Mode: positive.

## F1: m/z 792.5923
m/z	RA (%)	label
792.592	100	precursor
753.587	8
748.530	6	C43H75NO7P+ (loss of C3H8)
734.571	18
694.520	3	C40H73NO6P+ (loss of C6H10O)
651.536	3
607.510	1
580.540	1
570.520	2
385.275	3	C25H37O3+
364.265	1	C25H34NO+
184.074	19	C5H15NO4P+
Best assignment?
ether phosphatidylcholine; PC O-38:6; C46H82NO7P; [M+H]+. Only the total of carbons and double bonds is known. It comes off at 390 s.

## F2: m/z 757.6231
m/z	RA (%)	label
757.620	100	precursor
744.590	21
698.482	3
697.480	7
574.492	2
573.487	4
551.506	2
184.074	34	C5H15NO4P+
Annotation?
C43H86N2O6P+; most likely C43H85N2O6P as [M+H]+. No structure assigned. Class: Sphingolipids. Estimated probability 0.92. It comes off at 396 s.

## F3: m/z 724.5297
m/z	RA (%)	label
724.529	100	precursor
706.519	2	C41H73NO6P+ (loss of H2O)
665.582	2
583.509	13	C39H67O3+
484.282	4	C25H43NO6P+
364.262	24	C18H39NO4P+
361.275	42	C23H37O3+
266.285	2	C18H36N+
203.180	2	C15H23+
Annotation?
Ion formula C41H75NO7P+; adduct and structure open. Class: Glycerophospholipids. Estimated probability 1.00. It comes off at 398 s.

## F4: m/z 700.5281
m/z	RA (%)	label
700.528	100	precursor
559.509	12	C37H67O3+
460.284	3	C23H43NO6P+
364.261	27	C18H39NO4P+
337.274	63	C21H37O3+
What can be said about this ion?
Ion formula C39H75NO7P+; adduct and structure open. Class: Glycerophospholipids. Estimated probability 1.00. It comes off at 403 s.

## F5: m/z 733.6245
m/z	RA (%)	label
733.616	100	precursor
445.366	23
445.340	2
310.312	2	C20H40NO+
307.297	7
193.087	2	C11H13O3+
185.085	3
185.071	2
184.093	2
184.073	40	C5H15NO4P+
139.072	3
What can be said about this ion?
[M+H]+ of SM 36:0;O2, C41H85N2O6P (rule-based lipid annotation). Only the total of carbons and double bonds is known. It comes off at 405 s.

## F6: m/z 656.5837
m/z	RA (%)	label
656.583	21	precursor
639.557	7	C39H75O6+ (loss of NH3)
621.546	100	C39H73O5+ (loss of H2O + NH3)
355.285	16	C21H39O4+
341.306	23	C21H41O3+
What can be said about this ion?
Best ion formula, uncertain: C39H78NO6+. It comes off at 423 s.

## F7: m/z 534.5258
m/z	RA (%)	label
534.524	75	precursor
516.514	17	C35H66NO+ (loss of H2O)
504.514	6	C34H66NO+ (loss of CH2O)
282.280	19	C18H36NO+
264.268	100	C18H34N+
252.269	12	C17H34N+
What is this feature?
Ion formula C35H68NO2+; adduct and structure open. Class: Sphingolipids. Estimated probability 1.00. It comes off at 425 s.

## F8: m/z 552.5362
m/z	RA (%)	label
552.536	18	precursor
534.524	70	C35H68NO2+ (loss of H2O)
516.515	18	C35H66NO+ (loss of 2 H2O)
504.515	6	C34H66NO+ (loss of CH4O2)
282.280	20	C18H36NO+
264.268	100	C18H34N+
252.269	13	C17H34N+
Which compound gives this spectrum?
Head-group and chain ions give ceramide: Cer 18:1;O2/17:0, C35H69NO3, [M+H]+. Double-bond positions are not determined. It comes off at 425 s.

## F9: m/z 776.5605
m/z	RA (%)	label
776.559	100	precursor
758.548	2	C45H77NO6P+ (loss of H2O)
635.540	13
610.590	3
508.283	3	C27H43NO6P+
392.293	26	C20H43NO4P+
385.274	51
Best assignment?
Ion formula C45H79NO7P+; adduct and structure open. Class: Glycerophospholipids. Estimated probability 1.00. It comes off at 426 s.

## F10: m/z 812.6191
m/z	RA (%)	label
812.615	100	precursor
810.048	5
800.617	5
524.372	1	C26H55NO7P+
184.073	30	C9H12O4+•
Annotation?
Level 3: PC 38:3 | C46H86NO8P | [M+H]+. Only the total of carbons and double bonds is known. It comes off at 426 s.

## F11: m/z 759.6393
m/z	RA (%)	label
759.636	100	precursor
702.542	4
574.517	11
535.530	2
339.290	1	C21H39O3+
184.073	32	C5H15NO4P+
Annotation?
Lipid: SM 38:1;O2 (C43H87N2O6P, [M+H]+). It comes off at 428 s.

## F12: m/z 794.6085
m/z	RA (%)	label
794.600	100	precursor
762.604	13
653.553	32
184.073	37	C5H15NO4P+
What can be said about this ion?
Lipid: PC O-38:5 (C46H84NO7P, [M+H]+). It comes off at 429 s.

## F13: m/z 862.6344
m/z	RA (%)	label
862.635	100	precursor
858.602	25
800.616	3
799.526	6
675.534	5	C38H76O7P+
184.073	14	C5H15NO4P+
Best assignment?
Fragments are those of a phosphatidylcholine. Mass fits PC 42:6, C50H88NO8P, as [M+H]+. Only the total of carbons and double bonds is known. It comes off at 429 s.

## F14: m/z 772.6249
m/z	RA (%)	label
772.622	100	precursor
760.587	65
754.572	5
613.557	3	C41H73O3+
184.073	33	C5H15NO4P+
Best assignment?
[M+H]+ of PC O-36:2, C44H86NO7P (rule-based lipid annotation). Only the total of carbons and double bonds is known. It comes off at 430 s.

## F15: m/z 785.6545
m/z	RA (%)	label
726.513	38
725.510	41
602.519	21
601.517	30
580.536	10
579.534	16
184.073	100	C5H15NO4P+
146.981	7
Identity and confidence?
Lipid SM 40:2;O2 (C45H89N2O6P, [M+H]+); chains and positions are not fixed. Estimated probability 0.97. It comes off at 431 s.

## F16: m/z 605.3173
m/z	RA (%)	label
605.315	100	precursor
603.406	2
549.254	5
493.190	3
361.097	2
343.086	3
335.178	19	C19H28O3P+
297.126	4
279.116	24	C15H20O3P+
271.206	9	C19H27O+
243.175	2	C17H23O+
241.063	2
223.052	8	C11H12O3P+
215.144	4	C15H19O+
Identity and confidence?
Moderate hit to Bis (2,4-di-tert-butylphenyl) pentaerythritol diphosphite, CC(C)(C)c1ccc(OP2OCC3(CO2)COP(Oc2ccc(C(C)(C)C)cc2C(C)(C)C)OC3)c(C(C)(C)C)c1; C33H50O6P2 as [M+H]+. The formula is firmer than the structure. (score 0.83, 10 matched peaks). It comes off at 433 s.

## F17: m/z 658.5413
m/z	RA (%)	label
658.539	38	precursor
641.517	17	C41H69O5+ (loss of NH3)
623.551	11
623.507	8	C41H67O4+ (loss of H2O + NH3)
605.315	100
493.191	7
361.273	7
343.086	9
337.274	43	C21H37O3+
335.177	13
297.125	8
279.115	48
271.207	13	C19H27O+
223.052	21
What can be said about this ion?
Level 3: DG 18:2_20:4 | C41H68O5 | [M+NH4]+. It comes off at 434 s.

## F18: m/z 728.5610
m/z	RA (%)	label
728.560	93	precursor
721.558	4
587.539	11	C39H71O3+
580.539	100
579.535	9	C37H71O4+
392.294	24
337.275	46	C21H37O3+
Annotation?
Ion formula C41H79NO7P+; adduct and structure open. Class: Glycerophospholipids. Estimated probability 0.90. It comes off at 435 s.

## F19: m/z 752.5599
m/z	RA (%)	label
752.560	100	precursor
742.538	20
734.549	2	C43H77NO6P+ (loss of H2O)
728.559	4
699.494	3
611.540	12	C41H71O3+
601.516	3
579.534	2	C37H71O4+
484.283	3	C25H43NO6P+
392.293	26	C20H43NO4P+
361.275	40	C23H37O3+
What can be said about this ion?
Lipid PE O-38:5 (C43H78NO7P, [M+H]+); chains and positions are not fixed. Estimated probability 0.96. It comes off at 436 s.

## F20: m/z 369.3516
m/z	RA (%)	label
369.353	100	precursor
259.239	4
233.224	13
193.203	7
189.163	5	C14H21+
175.145	3
173.137	9
161.134	19	C12H17+
149.131	6
147.118	37	C11H15+
145.102	6	C11H13+
135.119	16
123.125	4
95.087	5	C7H11+
Best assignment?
Ion formula C27H45+; adduct and structure open. Estimated probability 0.92. It comes off at 437 s.

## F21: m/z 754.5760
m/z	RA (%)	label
754.575	100	precursor
738.624	17
616.177	11
613.556	83	C41H73O3+
Best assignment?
Ion formula C43H81NO7P+; adduct and structure open. Class: Glycerophospholipids. Estimated probability 0.99. It comes off at 441 s.

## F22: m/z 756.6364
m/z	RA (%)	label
754.575	79
738.625	61	C44H84NO7+ (loss of H2O)
615.565	66
614.560	5
613.555	100	C41H73O3+
576.571	26	C38H74NO2+
558.562	7	C38H72NO+
264.269	16	C18H34N+
Identity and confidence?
Lipid HexCer 38:1;O2 (C44H85NO8, [M+H]+); chains and positions are not fixed. Estimated probability 0.94. It comes off at 441 s.

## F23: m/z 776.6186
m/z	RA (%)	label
776.616	100	precursor
746.576	20	C41H81NO8P+ (loss of C2H6)
733.512	2
635.540	1	C36H76O6P+
605.550	23	C39H73O4+
385.275	1	C25H37O3+
184.074	19	C5H15NO4P+
Annotation?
Level 3: PC 35:0 | C43H86NO8P | [M+H]+. Only the total of carbons and double bonds is known. It comes off at 444 s.

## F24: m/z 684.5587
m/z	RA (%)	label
684.558	100	precursor
667.534	18	C43H71O5+ (loss of NH3)
649.575	14
649.515	7
487.034	9
445.022	42
427.009	10
385.275	12	C25H37O3+
342.917	5
339.290	86	C21H39O3+
337.274	14	C21H37O3+
311.235	9
269.006	8
217.018	11
What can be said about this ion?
C43H74NO5+; most likely C43H70O5 as [M+NH4]+. No structure assigned. Class: Glycerolipids. Estimated probability 0.97. It comes off at 448 s.

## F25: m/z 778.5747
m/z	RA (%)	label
778.577	100	precursor
776.119	1
735.533	1	C43H76O7P+ (loss of C2H5N)
725.639	5
725.579	3
637.557	10	C43H73O3+
510.304	2
392.293	13	C20H43NO4P+
387.290	27	C25H39O3+
371.055	2
307.298	1
237.083	9
195.036	6
184.073	2	C5H15NO4P+
Best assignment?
Ion formula C45H81NO7P+; adduct and structure open. Class: Glycerophospholipids. Estimated probability 1.00. It comes off at 450 s.

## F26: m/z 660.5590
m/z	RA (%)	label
660.557	84	precursor
643.530	34	C41H71O5+ (loss of NH3)
625.520	18	C41H69O4+ (loss of H2O + NH3)
615.497	29
483.388	11
361.275	17	C23H37O3+
339.291	100	C21H39O3+
337.275	4	C21H37O3+
287.238	12	C20H31O+
269.227	7	C20H29+
203.180	4	C15H23+
Which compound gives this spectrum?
diacylglycerol; DG 18:1_20:4; C41H70O5; [M+NH4]+. Double-bond positions are not determined. It comes off at 455 s.

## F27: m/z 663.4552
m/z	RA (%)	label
663.454	100	precursor
660.556	3
607.391	48	C38H56O4P+ (loss of C4H8)
551.329	38	C34H48O4P+
495.266	39	C30H40O4P+
439.204	12	C26H32O4P+
383.142	4	C22H24O4P+
339.291	3
Identity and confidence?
[M+H]+ of Tris(2,4-di-tert-butylphenyl)phosphate (C42H63O4P); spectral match. CC(C)(C)c1ccc(OP(=O)(Oc2ccc(C(C)(C)C)cc2C(C)(C)C)Oc2ccc(C(C)(C)C)cc2C(C)(C)C)c(C(C)(C)C)c1 Isomers are not excluded. Compound class: Organic phosphoric acids and derivatives. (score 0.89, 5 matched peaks). It comes off at 456 s.

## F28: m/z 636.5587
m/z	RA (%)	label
636.557	64	precursor
619.530	31	C39H71O5+ (loss of NH3)
601.519	100	C39H69O4+ (loss of H2O + NH3)
429.374	5
339.290	69	C21H39O3+
337.275	65	C21H37O3+
Identity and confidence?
Lipid: DG 18:1_18:2 (C39H70O5, [M+NH4]+). It comes off at 458 s.

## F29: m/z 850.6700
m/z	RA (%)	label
850.663	100	precursor
792.659	5
772.619	16	C48H85O5P+•
748.619	8
186.077	1
185.076	2
184.073	14	C5H15NO4P+
What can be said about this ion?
ether phosphatidylcholine; PC O-42:5; C50H92NO7P; [M+H]+. It comes off at 459 s.

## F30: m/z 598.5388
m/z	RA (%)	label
598.542	18	precursor
563.543	4
563.504	100	C36H67O4+ (loss of H2O + NH3)
563.481	19
339.291	87	C21H39O3+
299.257	61	C18H35O3+
Annotation?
DG 15:0_18:1, C36H68O5, [M+NH4]+; diacylglycerol by its class-specific fragments. Double-bond positions are not determined. It comes off at 460 s.

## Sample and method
Species: Mus musculus
Treatment: control diet (maternal)
Material: plasma
Method: QTOF positive mode
Time: 10.4 months of age
Study: Metabolomics Workbench ST000779 - GNPS - Lipidomics pilot project for mice exposure to bisphenol A and high fat diets
Repository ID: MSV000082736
